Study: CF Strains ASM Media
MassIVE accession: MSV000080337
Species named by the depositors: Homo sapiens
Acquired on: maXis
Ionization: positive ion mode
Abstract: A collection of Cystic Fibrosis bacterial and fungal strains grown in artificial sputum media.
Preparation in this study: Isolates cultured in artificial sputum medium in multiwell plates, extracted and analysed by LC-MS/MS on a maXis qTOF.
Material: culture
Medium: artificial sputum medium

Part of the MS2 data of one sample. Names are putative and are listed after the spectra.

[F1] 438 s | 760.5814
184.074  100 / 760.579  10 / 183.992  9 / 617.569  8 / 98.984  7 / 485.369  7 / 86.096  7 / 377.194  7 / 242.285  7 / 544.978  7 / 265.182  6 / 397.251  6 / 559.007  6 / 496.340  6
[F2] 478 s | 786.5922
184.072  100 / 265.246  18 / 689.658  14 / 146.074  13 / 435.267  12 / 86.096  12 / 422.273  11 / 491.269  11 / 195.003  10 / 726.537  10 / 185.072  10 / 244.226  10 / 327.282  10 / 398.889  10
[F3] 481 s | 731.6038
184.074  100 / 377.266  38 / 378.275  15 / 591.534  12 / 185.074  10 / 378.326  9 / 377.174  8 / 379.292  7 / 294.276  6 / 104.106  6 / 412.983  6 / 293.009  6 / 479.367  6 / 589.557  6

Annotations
F1 (760.5814): Lipid: PC 34:1 (C42H82NO8P, [M+H]+).
Peak assignments: 86.096 C5H12N+ | 98.984 H4O4P+ | 184.074 C5H15NO4P+ | 242.285 C16H36N+ | 265.182 C16H25O3+ | 496.340 C24H51NO7P+ | 760.579 precursor
F2 (786.5922): No annotation.
F3 (731.6038): sphingomyelin; SM 36:1;O2; C41H83N2O6P; [M+H]+. Only the total of carbons and double bonds is known.
Peak assignments: 104.106 C5H14NO+ | 184.074 C5H15NO4P+ | 378.275 C19H41NO4P+
